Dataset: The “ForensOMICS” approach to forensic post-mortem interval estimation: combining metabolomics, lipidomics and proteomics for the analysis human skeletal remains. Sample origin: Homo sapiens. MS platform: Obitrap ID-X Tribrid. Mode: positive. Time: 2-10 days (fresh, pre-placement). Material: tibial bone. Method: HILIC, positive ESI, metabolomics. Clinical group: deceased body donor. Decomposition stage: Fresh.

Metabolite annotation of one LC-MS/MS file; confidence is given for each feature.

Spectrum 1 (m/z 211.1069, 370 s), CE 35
ion 70.0648: 86 C4H8N+ / ion 73.8741: 19 / ion 98.0596: 100 C5H8NO+ / ion 126.0544: 43 C6H8NO2+ / ion 127.9681: 24 / ion 140.1281: 20 / ion 150.9341: 24
What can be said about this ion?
Ion formula C10H15N2O3+; adduct and structure open.
Chance of each structure: Cyclic-Pro-hyp, O=C1C2CC(O)CN2C(=O)C2CCCN12 as [M+H]+, p=8%; 1-[2-(furan-2-yl)-2-oxoethyl]pyrrolidin-2-one, O=C(CN1CCCC1=O)c1ccco1 as [M+NH4]+, p=5%; something else, p=87%

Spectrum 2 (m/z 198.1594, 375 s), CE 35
ion 60.0440: 3 C2H6NO+ / ion 72.0440: 3 C3H6NO+ / ion 72.0803: 16 C4H10N+ / ion 85.0755: 45 C4H9N2+ / ion 91.0538: 7 C7H7+ / ion 114.0907: 22 C6H12NO+ / ion 198.1592: 100 precursor
What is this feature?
Ion formula C10H20N3O+; adduct and structure open.

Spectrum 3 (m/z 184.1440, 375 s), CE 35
ion 58.0283: 4 C2H4NO+ / ion 85.0756: 49 C4H9N2+ / ion 100.0751: 27 C5H10NO+ / ion 184.1437: 100 precursor
Best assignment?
Ion formula C9H18N3O+; adduct and structure open.

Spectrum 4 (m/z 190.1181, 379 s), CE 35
ion 69.0331: 7 C4H5O+ / ion 86.0596: 28 C4H8NO+ / ion 87.0206: 5 / ion 87.0436: 100 C4H7O2+ / ion 89.0546: 6 / ion 107.9500: 5 / ion 131.0695: 17 C6H11O3+ / ion 137.0332: 6 / ion 177.8200: 6 / ion 190.1177: 48 precursor
What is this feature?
Likely formula C7H15N3O3 ([M+H]+, ion C7H16N3O3+).
Chance of each structure for C7H15N3O3 [M+H]+: N=C(N)NCCCC(=O)OCCO (in silico), p=15%; something else, p=85%

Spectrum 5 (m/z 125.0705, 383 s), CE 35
ion 54.0335: 7 C3H4N+ / ion 80.0489: 10 C5H6N+ / ion 81.0443: 32 C4H5N2+ / ion 82.0520: 11 / ion 83.0599: 16 C4H7N2+ / ion 84.0533: 7 / ion 107.0600: 10 C6H7N2+ / ion 109.8966: 7 / ion 125.0703: 100 precursor
Which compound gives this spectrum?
Ion formula C6H9N2O+; adduct and structure open.

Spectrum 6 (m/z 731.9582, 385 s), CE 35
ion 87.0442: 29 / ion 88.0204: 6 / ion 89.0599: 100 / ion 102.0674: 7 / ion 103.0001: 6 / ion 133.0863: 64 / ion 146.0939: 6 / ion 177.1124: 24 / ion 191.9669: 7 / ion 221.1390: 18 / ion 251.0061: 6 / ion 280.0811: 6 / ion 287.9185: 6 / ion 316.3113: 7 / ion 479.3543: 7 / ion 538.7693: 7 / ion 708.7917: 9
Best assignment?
Not annotated.

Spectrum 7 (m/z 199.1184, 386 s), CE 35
ion 72.0440: 9 C3H6NO+ / ion 74.0960: 73 C4H12N+ / ion 86.0596: 100 C4H8NO+ / ion 100.0751: 21 C5H10NO+ / ion 111.0549: 7 C5H7N2O+ / ion 137.0706: 6 C7H9N2O+ / ion 154.0968: 20 C7H12N3O+ / ion 182.0917: 38 C8H12N3O2+ / ion 185.1458: 5 / ion 199.1177: 16 precursor
What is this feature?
Ion formula C8H15N4O2+; adduct and structure open.

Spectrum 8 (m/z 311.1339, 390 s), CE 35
ion 70.0647: 100 C4H8N+ / ion 124.1633: 12 / ion 155.0807: 31 C7H11N2O2+ / ion 160.1325: 25 / ion 161.1359: 30 / ion 162.1372: 25 / ion 183.0759: 54 C8H11N2O3+ / ion 187.8957: 12 / ion 197.0816: 13 C11H9N4+ / ion 226.1173: 23 C10H16N3O3+ / ion 254.1133: 26
Annotation?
Ion formula C13H19N4O5+; adduct and structure open.

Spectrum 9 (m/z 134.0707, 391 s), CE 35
ion 55.0391: 2 / ion 66.0336: 2 C4H4N+ / ion 83.9390: 2 / ion 87.0507: 2 / ion 93.0442: 6 C5H5N2+ / ion 107.0596: 2 C6H7N2+ / ion 134.0706: 100 precursor
Best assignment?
Ion formula C7H8N3+; adduct and structure open.

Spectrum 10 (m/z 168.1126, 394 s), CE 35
ion 68.0491: 7 C4H6N+ / ion 109.0755: 100 C6H9N2+ / ion 126.1020: 16 C6H12N3+ / ion 150.1019: 5 C8H12N3+ / ion 168.1125: 15 precursor
What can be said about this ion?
Likely formula C8H13N3O ([M+H]+, ion C8H14N3O+).
Chance of each structure for C8H13N3O [M+H]+: N-[2-(1-methylimidazol-4-yl)ethyl]acetamide, CC(=O)NCCc1cn(C)cn1, p=17%; CC(=O)N(C)CCc1c[nH]cn1 (in silico), p=12%; N-[2-(2-methyl-1H-imidazol-5-yl)ethyl]acetamide, CC(=O)NCCc1cnc(C)[nH]1, p=9%; something else, p=62%

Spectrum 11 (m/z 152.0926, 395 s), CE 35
ion 68.0239: 6 / ion 68.0490: 5 C4H6N+ / ion 85.0756: 12 C4H9N2+ / ion 110.0707: 37 C5H8N3+ / ion 134.0593: 5 / ion 144.9097: 4 / ion 152.0925: 100 precursor
Identity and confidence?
Likely formula C6H9N5 ([M+H]+, ion C6H10N5+).
Chance of each structure for C6H9N5 [M+H]+: 6-cyclopropyl-1,3,5-triazine-2,4-diamine, Nc1nc(N)nc(C2CC2)n1, p=7%; 6-prop-1-en-2-yl-1,3,5-triazine-2,4-diamine, C=C(C)c1nc(N)nc(N)n1, p=6%; N=c1nc(N)nc2n1CCC2 (in silico), p=3%; something else, p=84%

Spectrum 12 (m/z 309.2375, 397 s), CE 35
ion 84.0803: 10 C5H10N+ / ion 102.0908: 5 C5H12NO+ / ion 142.1220: 10 C8H16NO+ / ion 160.1325: 100 C8H18NO2+
Identity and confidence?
Likely formula C14H32N2O5 ([M+H]+, ion C14H33N2O5+).
Chance of each structure for C14H32N2O5 [M+H]+: CC(O)CN(CC[N+]([O-])(CC(C)O)CC(C)O)CC(C)O (in silico), p=12%; CC(O)CN(CCN(CC(C)O)CC(O)CO)CC(C)O (in silico), p=6%; something else, p=82%

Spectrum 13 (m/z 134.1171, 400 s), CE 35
ion 58.0648: 17 C3H8N+ / ion 58.0710: 8 / ion 72.0804: 64 C4H10N+ / ion 75.9987: 7 / ion 80.9157: 5 / ion 89.9156: 6 / ion 90.0909: 23 C4H12NO+ / ion 134.1169: 100 precursor
Best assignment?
Ion formula C6H16NO2+; adduct and structure open.
Chance of each structure: bis(2-hydroxyethyl)-dimethylazanium, C[N+](C)(CCO)CCO as [M]+, p=46%; Ethyl diethanolamine, CCN(CCO)CCO as [M+H]+, p=3%; something else, p=51%

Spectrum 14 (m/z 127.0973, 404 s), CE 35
ion 68.0490: 15 C4H6N+ / ion 85.0755: 100 C4H9N2+ / ion 110.0707: 15 C5H8N3+ / ion 127.0972: 47 precursor
Which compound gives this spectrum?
Likely formula C5H10N4 ([M+H]+, ion C5H11N4+). Likely class: Organonitrogen compounds.
Chance of each structure for C5H10N4 [M+H]+: 2-(3-cyanopropyl)guanidine, N#CCCCN=C(N)N, p=31%; 5,6-dihydro-1H-pyridazine-2-carboximidamide, N=C(N)N1C=CCCN1, p=4%; something else, p=65%

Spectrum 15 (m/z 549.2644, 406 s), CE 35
ion 89.0592: 10 C4H9O2+ / ion 133.0854: 6 C6H13O3+ / ion 136.0751: 100 C8H10NO+ / ion 197.1275: 8 C10H17N2O2+ / ion 205.0962: 6 C11H13N2O2+ / ion 221.0912: 5 C11H13N2O3+ / ion 223.1069: 22 C11H15N2O3+ / ion 225.1225: 7 C11H17N2O3+ / ion 238.1176: 11 C11H16N3O3+ / ion 251.1013: 6 C12H15N2O4+ / ion 312.1541: 7 C14H22N3O5+ / ion 325.1498: 5 C14H21N4O5+ / ion 429.2121: 11 / ion 447.2233: 11 / ion 457.2072: 10 C23H29N4O6+ / ion 475.2175: 9 / ion 532.2387: 8 C25H34N5O8+
What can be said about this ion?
Likely formula C25H36N6O8 ([M+H]+, ion C25H37N6O8+).

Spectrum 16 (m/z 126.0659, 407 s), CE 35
ion 53.0383: 13 C4H5+ / ion 54.0335: 9 C3H4N+ / ion 55.0176: 3 C3H3O+ / ion 55.0540: 5 C4H7+ / ion 56.0492: 6 C3H6N+ / ion 56.9645: 5 / ion 57.0332: 3 C3H5O+ / ion 66.0335: 3 C4H4N+ / ion 67.9471: 2 / ion 68.9968: 2 / ion 69.0443: 4 C3H5N2+ / ion 70.0647: 3 C4H8N+ / ion 71.0124: 11 / ion 80.0491: 8 / ion 81.0330: 6 / ion 81.0443: 3 C4H5N2+ / ion 82.0283: 3 C4H4NO+ / ion 83.0599: 3 C4H7N2+ / ion 84.9593: 7 / ion 95.0235: 12 C4H3N2O+ / ion 98.0594: 5 / ion 102.9698: 3 / ion 107.8499: 2 / ion 108.0438: 7 / ion 109.0391: 39 C5H5N2O+ / ion 110.8818: 2 / ion 126.0656: 100 precursor
Best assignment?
Likely formula C5H7N3O ([M+H]+, ion C5H8N3O+).
Chance of each structure for C5H7N3O [M+H]+: 3-Methylcytosine, Cn1c(N)ccnc1=O, p=25%; something else, p=75%

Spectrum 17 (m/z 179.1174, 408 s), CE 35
ion 57.9481: 7 / ion 73.0281: 16 / ion 73.1037: 7 / ion 117.0567: 47 C8H7N+• / ion 127.9211: 9 / ion 130.0646: 65 C9H8N+ / ion 132.0802: 100 C9H10N+ / ion 132.8965: 9 / ion 136.0212: 13 / ion 164.0395: 17 / ion 179.1172: 44 precursor
What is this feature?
Ion formula C10H15N2O+; adduct and structure open.

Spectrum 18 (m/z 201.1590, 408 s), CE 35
ion 58.0797: 9 / ion 70.0647: 21 C4H8N+ / ion 75.1103: 9 / ion 86.0959: 75 C5H12N+ / ion 88.0752: 100 C4H10NO+ / ion 113.9629: 18 / ion 114.0239: 9 / ion 114.1513: 9 / ion 201.1588: 17 precursor
What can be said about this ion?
Likely formula C10H20N2O2 ([M+H]+, ion C10H21N2O2+).
